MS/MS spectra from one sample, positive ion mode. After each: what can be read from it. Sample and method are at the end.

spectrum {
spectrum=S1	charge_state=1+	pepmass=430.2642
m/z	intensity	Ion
87.045	28.6	C4H7O2+
88.040	2.3
89.060	82.9	C4H9O2+
90.063	2.9
103.039	100.0	C4H7O3+
103.076	3.4
104.043	4.5
107.071	3.7
123.044	2.7
130.050	3.4
131.070	14.5	C6H11O3+
133.086	71.4
134.089	4.8
147.065	16.4	C6H11O4+
151.039	4.9	C8H7O3+
163.039	4.6	C9H7O3+
163.097	4.8	C7H15O4+
175.097	8.7	C8H15O4+
177.112	29.4	C8H17O4+
191.091	10.3	C8H15O5+
207.122	6.2
221.139	4.5	C10H21O5+
235.117	9.2	C10H19O6+
239.087	2.3
279.144	3.5
280.082	2.6
283.176	3.1
297.154	2.7
327.202	2.5
339.201	5.2	C15H31O8+
367.196	4.0
371.228	8.1	C16H35O9+
385.207	51.7	C16H33O10+
386.210	11.1
415.253	2.7
430.262	20.6	C18H40NO10+ precursor
}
Ion C18H40NO10+, likely [M+NH4]+ of C18H36O10; structure open. (p = 0.94). RT 124 s.
Structure candidates for C18H36O10 [M+NH4]+, most likely first: CCOC(=O)COCCOCCOCCOCCOCCOCCOCCO (0.35) | COC(=O)CCOCCOCCOCCOCCOCCOCCOCCO (0.13) | other (0.52)

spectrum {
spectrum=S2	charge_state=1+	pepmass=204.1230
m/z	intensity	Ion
79.055	8.3	C6H7+
81.070	18.3	C6H9+
95.086	29.2	C7H11+
101.024	4.7	C4H5O3+
105.070	8.7	C8H9+
106.050	3.0
119.086	2.2
123.081	100.0
124.084	9.7
139.039	2.6
139.982	2.3
141.091	37.2	C8H13O2+
142.095	3.9
145.101	3.9
147.080	2.4
151.039	3.1
151.075	30.5	C9H11O2+
152.079	4.0
159.081	2.5
159.102	6.8	C8H15O3+
159.117	2.4
161.060	2.1
163.112	3.2
169.086	33.3	C9H13O3+
170.089	3.9
174.026	2.2
183.031	4.2
187.096	84.3	C9H15O4+
188.100	9.9
197.012	2.9
}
Composition C9H18NO4+; not identified further. (p = 1.00). RT 125 s.

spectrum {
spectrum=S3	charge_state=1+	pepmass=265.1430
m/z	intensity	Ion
93.070	7.3	C7H9+
95.050	13.5	C6H7O+
99.045	6.9	C5H7O2+
105.070	13.6	C8H9+
109.065	6.4	C7H9O+
111.044	33.2	C6H7O2+
119.086	13.3	C9H11+
121.065	6.0	C8H9O+
121.101	5.8	C9H13+
131.086	9.6	C10H11+
133.065	9.3	C9H9O+
135.081	5.4
145.101	14.8	C11H13+
147.080	20.5	C10H11O+
149.096	6.9	C10H13O+
155.106	7.4	C9H15O2+
159.080	16.2	C11H11O+
159.117	15.2	C12H15+
161.096	7.0	C11H13O+
173.096	5.5	C12H13O+
173.132	5.5	C13H17+
175.075	30.5	C11H11O2+
187.112	15.6	C13H15O+
189.091	13.0	C12H13O2+
193.086	45.9	C11H13O3+
194.089	6.5
199.111	6.5	C14H15O+
201.127	7.5	C14H17O+
205.122	5.4	C13H17O2+
207.101	5.5	C12H15O3+
211.112	8.4	C15H15O+
229.122	7.9	C15H17O2+
243.054	7.3
247.132	10.7	C15H19O3+
249.111	7.5	C14H17O4+
265.143	100.0	C15H21O4+ precursor
}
Composition C15H21O4+; not identified further. (p = 1.00). RT 126 s.

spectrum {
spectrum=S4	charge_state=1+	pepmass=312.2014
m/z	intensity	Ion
81.034	7.0	C5H5O+
85.029	8.2	C4H5O2+
87.045	100.0	C4H7O2+
89.060	77.7	C4H9O2+
93.071	5.1
95.087	5.5
99.044	10.7	C5H7O2+
103.076	13.5	C5H11O2+
107.072	5.2
109.030	5.8
109.065	7.3	C7H9O+
111.045	6.5
111.082	5.5	C7H11O+
123.043	10.0	C7H7O2+
123.082	6.0
125.060	10.3	C7H9O2+
125.097	5.5
131.070	27.7	C6H11O3+
133.086	54.9
149.098	5.1
151.039	95.9	C8H7O3+
151.077	11.6
152.043	7.7
169.050	9.1	C8H9O4+
175.097	27.7
177.112	9.3	C8H17O4+
181.050	20.6
207.126	5.5
209.120	9.6
209.141	6.7
211.075	18.1
212.082	7.6
225.094	5.8
251.089	6.9
295.087	9.7
312.202	39.6	C13H30NO7+ precursor
}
Ion C13H30NO7+, likely [M+NH4]+ of C13H26O7; structure open. (p = 0.98). RT 127 s.
Structure candidates for C13H26O7 [M+NH4]+, most likely first: COCCOCCOCCOCCOCCC(=O)OC (0.23) | OCCOCCOCCOCCOCCOCC1CO1 (0.04) | other (0.73)

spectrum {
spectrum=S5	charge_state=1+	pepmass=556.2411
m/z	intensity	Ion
85.030	5.6
89.060	28.3	C4H9O2+
123.045	3.4
133.086	20.7
137.061	4.8
147.046	7.5
149.062	5.6
153.056	4.8
161.062	4.0
163.077	4.2
167.070	32.3	C9H11O3+
175.075	35.5	C11H11O2+
176.081	6.0
177.113	7.3	C8H17O4+
179.072	3.6
181.049	7.7	C9H9O4+
181.086	34.7	C10H13O3+
182.092	2.2
193.089	8.9
207.104	2.1
235.100	5.0
269.084	2.2
271.101	5.5
297.115	2.2
301.107	13.9	C17H17O5+
303.128	5.5	C10H23O10+
329.138	20.6	C19H21O5+
330.147	4.4
347.149	100.0	C19H23O6+
348.152	22.6
459.279	18.4
460.292	4.3
476.316	4.9
}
Ion C26H38NO12+, likely [M+NH4]+ of C26H34O12; structure open. Likely class: 2-arylbenzofuran flavonoids. (p = 0.97). RT 127 s.

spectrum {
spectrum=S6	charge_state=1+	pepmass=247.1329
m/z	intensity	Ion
83.086	15.2	C6H11+
93.070	14.0	C7H9+
95.050	44.5	C6H7O+
105.070	28.2	C8H9+
107.086	17.2	C8H11+
111.044	18.2	C6H7O2+
119.086	35.4	C9H11+
123.081	60.6
124.087	15.9
131.086	33.1	C10H11+
135.080	21.2
137.060	13.7	C8H9O2+
143.086	17.5	C11H11+
145.101	34.5	C11H13+
147.080	13.6	C10H11O+
149.096	13.9	C10H13O+
157.102	18.3	C12H13+
159.080	46.1	C11H11O+
159.117	23.7	C12H15+
161.096	15.3	C11H13O+
171.117	22.1	C13H15+
172.088	14.8	C12H12O+•
173.096	15.2	C12H13O+
173.133	22.0	C13H17+
175.099	13.5
183.119	21.3
187.112	29.6	C13H15O+
189.091	20.8	C12H13O2+
199.112	94.3	C14H15O+
200.114	17.4
201.128	22.6	C14H17O+
211.112	38.9	C15H15O+
213.115	14.8
217.122	27.1	C14H17O2+
229.123	37.1	C15H17O2+
247.133	100.0	C15H19O3+ precursor
}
Composition C15H19O3+; not identified further. (p = 1.00). RT 129 s.

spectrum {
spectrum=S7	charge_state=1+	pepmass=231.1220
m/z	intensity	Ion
79.055	3.7
83.086	100.0	C6H11+
84.089	7.1
86.097	10.7
93.070	8.3	C7H9+
95.086	12.5	C7H11+
97.065	3.5
99.044	3.2
101.024	3.3
107.086	3.0
111.081	60.1	C7H11O+
112.084	6.5
116.107	4.0
121.065	6.0	C8H9O+
125.096	3.6
129.091	13.1	C7H13O2+
133.101	3.2
139.075	12.1	C8H11O2+
141.055	5.1	C7H9O3+
157.086	35.0	C8H13O3+
170.118	5.1
173.060	4.0
173.096	5.9
175.097	90.1	C8H15O4+
176.100	10.2
179.107	4.6
184.170	32.0
185.173	6.0
187.112	3.4
196.133	17.1
197.117	4.9
213.112	30.7	C11H17O4+
214.116	3.3
214.144	35.3
215.128	4.3
231.122	66.4	C11H19O5+ precursor
}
C11H19O5+ fits the precursor and fragments; [M+H]+ of C11H18O5. Structure not assigned. RT 129 s.

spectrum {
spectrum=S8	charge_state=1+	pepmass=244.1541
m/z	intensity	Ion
79.055	9.1	C6H7+
81.070	8.7	C6H9+
83.086	12.6	C6H11+
93.070	7.9	C7H9+
95.086	4.7	C7H11+
97.102	28.6	C7H13+
99.045	7.5	C5H7O2+
101.060	6.4	C5H9O2+
107.086	33.5	C8H11+
109.065	7.1	C7H9O+
109.102	7.1	C8H13+
111.044	5.2	C6H7O2+
111.081	4.3	C7H11O+
116.071	5.8	C5H10NO2+
119.086	4.5	C9H11+
121.101	5.6	C9H13+
123.081	5.0
124.112	11.3	C8H14N+
125.096	49.5
126.100	5.6
135.081	21.7
142.123	12.0	C8H16NO+
149.096	5.6	C10H13O+
152.107	8.0	C9H14NO+
153.091	19.4	C9H13O2+
167.107	4.4	C10H15O2+
169.086	7.4	C9H13O3+
170.117	100.0	C9H16NO2+
171.102	7.1	C9H15O3+
171.120	11.7
183.101	7.4	C10H15O3+
189.112	26.6	C9H17O4+
203.070	4.3
211.133	5.0
229.107	4.5
244.154	21.5	C12H22NO4+ precursor
}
Composition C12H22NO4+; not identified further. (p = 0.98). RT 130 s.

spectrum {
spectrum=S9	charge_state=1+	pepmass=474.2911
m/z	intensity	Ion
87.045	30.5	C4H7O2+
89.060	81.0	C4H9O2+
90.064	3.4
103.039	100.0	C4H7O3+
103.077	3.3
104.043	5.0
107.072	3.2
121.088	2.9
123.117	3.7
131.071	14.3	C6H11O3+
133.086	78.6
134.089	5.5
147.065	14.9	C6H11O4+
163.097	4.1	C7H15O4+
175.096	10.0	C8H15O4+
177.112	25.3	C8H17O4+
178.118	2.6
181.088	2.5
191.091	9.1	C8H15O5+
207.123	5.5	C9H19O5+
216.123	7.2	C10H18NO4+
219.126	3.1
221.138	5.5	C10H21O5+
235.118	12.0	C10H19O6+
239.152	2.5
244.086	4.8
244.122	3.1
262.133	5.9
283.181	2.7
383.228	5.2	C17H35O9+
411.229	3.1
415.261	4.4
429.233	35.7	C18H37O11+
430.237	8.2
447.354	2.4
474.298	21.2
}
Ion C20H44NO11+, likely [M+NH4]+ of C20H40O11; structure open. (p = 0.97). RT 131 s.
Structure candidates for C20H40O11 [M+NH4]+, most likely first: CCOC(=O)COCCOCCOCCOCCOCCOCCOCCOCCO (in silico) (0.19) | other (0.81)

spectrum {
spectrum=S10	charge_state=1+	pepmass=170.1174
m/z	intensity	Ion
79.055	34.3	C6H7+
80.058	2.8
81.070	14.1	C6H9+
83.050	3.2
83.086	58.3	C6H11+
84.081	2.4
84.089	4.1
86.061	12.5	C4H8NO+
89.071	3.0
91.055	3.3
93.070	19.0	C7H9+
97.102	100.0	C7H13+
98.105	9.1
100.076	6.3	C5H10NO+
100.112	12.7	C6H14N+
107.086	88.0	C8H11+
108.089	9.6
109.065	2.3
109.101	11.7	C8H13+
111.081	9.3	C7H11O+
117.070	4.7	C9H9+
124.112	46.8	C8H14N+
125.096	98.2
126.099	9.8
135.080	43.6
136.084	5.1
142.123	35.6	C8H16NO+
143.126	3.8
152.107	9.7	C9H14NO+
153.091	21.1	C9H13O2+
154.094	2.6
170.117	70.5	C9H16NO2+ precursor
}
Composition C9H16NO2+; not identified further. (p = 1.00). RT 131 s.

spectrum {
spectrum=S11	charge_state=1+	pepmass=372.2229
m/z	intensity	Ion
87.045	5.7	C4H7O2+
89.060	100.0	C4H9O2+
90.063	4.6
103.039	5.4	C4H7O3+
103.076	5.7	C5H11O2+
107.049	3.0
107.071	2.4
117.055	3.4
123.117	3.2
133.086	77.7
134.089	5.8
143.094	6.6
145.050	2.0
147.101	2.5
177.112	18.7	C8H17O4+
178.116	2.3
184.058	2.9
193.062	2.4
202.108	4.8	C9H16NO4+
205.107	5.1
221.139	2.4
239.149	4.2	C10H23O6+
250.078	5.5
260.113	2.4
272.149	2.8
283.175	4.2	C12H27O7+
327.201	39.0	C14H31O8+
328.205	8.0
355.196	11.8	C15H31O9+
356.199	2.0
}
Ion C15H34NO9+, likely [M+NH4]+ of C15H30O9; structure open. Likely class: Carboxylic acids and derivatives. (p = 0.96). RT 132 s.
Structure candidates for C15H30O9 [M+NH4]+, most likely first: O=C(O)CCOCCOCCOCCOCCOCCOCCO (0.43) | COC(=O)COCCOCCOCCOCCOCCOCCO (0.09) | other (0.48)

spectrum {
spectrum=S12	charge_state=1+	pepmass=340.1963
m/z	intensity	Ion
87.045	100.0	C4H7O2+
89.060	44.7	C4H9O2+
103.039	54.9	C4H7O3+
103.076	19.1	C5H11O2+
104.043	2.1
121.086	2.8
131.070	7.6	C6H11O3+
133.086	33.7
147.065	8.8	C6H11O4+
147.102	4.6	C7H15O3+
163.097	2.5
175.096	5.4	C8H15O4+
177.112	5.6	C8H17O4+
191.092	3.8
207.123	3.9
235.117	4.9	C10H19O6+
323.172	4.0	C14H27O8+
325.185	5.7
340.197	13.5	C14H30NO8+ precursor
}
Ion C14H30NO8+, likely [M+NH4]+ of C14H26O8; structure open. (p = 0.89). RT 132 s.
Structure candidates for C14H26O8 [M+NH4]+, most likely first: 1,4,7,10,13,16,19-heptaoxacyclohenicosan-2-one, O=C1COCCOCCOCCOCCOCCOCCO1 (0.35) | other (0.65)

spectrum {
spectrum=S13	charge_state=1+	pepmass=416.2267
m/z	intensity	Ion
81.070	10.7	C6H9+
84.081	8.3	C5H10N+
89.060	7.2	C4H9O2+
95.086	2.2
99.044	10.2	C5H7O2+
102.092	9.2	C5H12NO+
115.039	8.2	C5H7O3+
117.055	2.4
123.117	41.0	C9H15+
124.120	4.1
133.086	4.3
145.049	12.8	C6H9O4+
159.065	23.7	C7H11O4+
160.069	2.0
162.076	2.8
176.092	5.2	C7H14NO4+
202.107	61.5	C9H16NO4+
203.111	7.0
216.123	100.0	C10H18NO4+
217.126	13.6
228.123	2.4
242.138	3.9
416.228	64.4	C20H34NO8+ precursor
}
Ion C20H34NO8+, likely [M+H]+ of C20H33NO8; structure open. (p = 0.96). RT 133 s.

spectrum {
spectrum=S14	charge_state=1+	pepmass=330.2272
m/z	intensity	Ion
81.070	5.5	C6H9+
84.081	3.8
102.092	100.0	C5H12NO+
103.095	5.6
123.117	18.6	C9H15+
124.120	2.2
128.107	3.6
129.055	4.3	C6H9O3+
184.170	2.2
200.103	4.7
330.227	48.6	C17H32NO5+ precursor
}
Ion C17H32NO5+, likely [M+H]+ of C17H31NO5; structure open. Likely class: Fatty Acyls. (p = 0.90). RT 133 s.
Structure candidates for C17H31NO5 [M+H]+, most likely first: CCOC(=O)CCC(=O)OC1CC(C)(C)N(CCO)C(C)(C)C1 (in silico) (0.20) | CCOC(=O)CCC(=O)OC(C)N1C(C)(C)CC(O)CC1(C)C (0.03) | other (0.77)

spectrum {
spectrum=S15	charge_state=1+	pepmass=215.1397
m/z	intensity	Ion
79.055	3.4
81.070	4.8	C6H9+
83.086	4.8	C6H11+
85.040	4.6	C3H5N2O+
91.055	3.2
93.070	5.0	C7H9+
95.050	2.4
95.086	28.8	C7H11+
96.089	2.5
97.102	4.8	C7H13+
99.044	4.4	C5H7O2+
107.086	3.8
109.102	23.6	C8H13+
110.097	4.1	C7H12N+
111.081	4.0	C7H11O+
119.086	4.5	C9H11+
123.081	4.2
125.096	6.9
126.128	2.9
136.112	2.9
137.096	18.9	C9H13O+
138.091	6.8	C8H12NO+
139.075	4.3	C8H11O2+
145.064	3.5
153.091	5.1	C9H13O2+
154.123	100.0	C9H16NO+
155.107	35.8	C9H15O2+
155.126	11.8
156.101	27.2	C8H14NO2+
172.133	35.3	C9H18NO2+
173.059	5.8
173.137	3.7
197.096	2.3
197.130	2.4
198.149	5.2
215.139	51.3	C10H19N2O3+ precursor
}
Ion C10H19N2O3+, likely [M+H]+ of C10H18N2O3; structure open. (p = 0.93). RT 134 s.
Structure candidates for C10H18N2O3 [M+H]+, most likely first: Dethiobiotin, CC1NC(=O)NC1CCCCCC(=O)O (0.38) | 2-[1-[(carbamoylamino)methyl]cyclohexyl]acetic acid, NC(=O)NCC1(CC(=O)O)CCCCC1 (0.04) | other (0.58)

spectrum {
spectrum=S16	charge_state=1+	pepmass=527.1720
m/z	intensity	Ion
81.071	0.7
85.029	1.0
86.098	0.9
89.061	2.9
123.045	1.2
133.087	1.2
137.060	6.2	C8H9O2+
151.077	1.2
163.078	3.8
167.072	2.7
169.123	0.8
175.077	0.8
177.053	0.8
181.051	1.0
185.043	1.1
189.094	0.7
229.071	1.0
233.078	7.2	C11H14NaO4+
255.276	0.8
267.160	1.1
271.100	1.2
299.132	1.0
299.293	0.7
317.084	33.8	C11H18NaO9+
317.143	1.7
318.087	5.6
318.146	0.9
395.138	1.2
527.173	100.0	C22H32NaO13+ precursor
}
Ion C22H32NaO13+, likely [M+Na]+ of C22H32O13; structure open. (p = 0.98). RT 134 s.
Structure candidates for C22H32O13 [M+Na]+, most likely first: COc1cc(C=CCO)cc(OC)c1OC1OC(COC2OCC(O)(CO)C2O)C(O)C(O)C1O (0.18) | other (0.82)

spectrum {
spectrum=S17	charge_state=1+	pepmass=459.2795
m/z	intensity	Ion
87.045	8.0	C4H7O2+
89.060	100.0	C4H9O2+
90.063	5.4
103.039	3.4
131.070	2.8	C6H11O3+
133.086	60.7
134.089	4.8
177.112	14.2	C8H17O4+
}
C20H42O11, [M+H]+: decaethylene glycol or an isomer (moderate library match). OCCOCCOCCOCCOCCOCCOCCOCCOCCOCCO. Compound class: Organooxygen compounds. RT 135 s.

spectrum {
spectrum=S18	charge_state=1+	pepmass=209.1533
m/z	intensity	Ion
81.070	22.0	C6H9+
83.050	18.5	C5H7O+
85.065	19.2	C5H9O+
93.070	42.0	C7H9+
95.050	15.1	C6H7O+
95.086	22.9	C7H11+
99.044	73.3	C5H7O2+
99.081	38.8	C6H11O+
105.070	25.1	C8H9+
107.086	34.3	C8H11+
109.065	28.8	C7H9O+
109.101	44.9	C8H13+
111.081	22.2	C7H11O+
119.086	30.8	C9H11+
121.065	15.5	C8H9O+
121.101	25.6	C9H13+
123.081	100.0
123.117	14.5	C9H15+
125.096	28.4
127.076	16.5	C7H11O2+
131.085	19.1	C10H11+
133.101	71.3
135.080	28.1
139.112	20.2	C9H15O+
149.060	28.7
149.096	21.3	C10H13O+
149.132	21.6	C11H17+
151.112	72.8	C10H15O+
153.091	60.4	C9H13O2+
163.148	14.4	C12H19+
167.070	40.1
173.132	28.3	C13H17+
179.070	15.2
181.086	14.5
191.143	26.7	C13H19O+
209.153	43.1	C13H21O2+ precursor
}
Composition C13H21O2+; not identified further. (p = 1.00). RT 135 s.

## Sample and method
Source given for the study: environmental samples
Acquired on: Q Exactive
Study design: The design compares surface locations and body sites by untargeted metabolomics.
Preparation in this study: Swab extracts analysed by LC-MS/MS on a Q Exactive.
Material: car surface swab
Area: Driver
Title: MS Human habitat Group 3
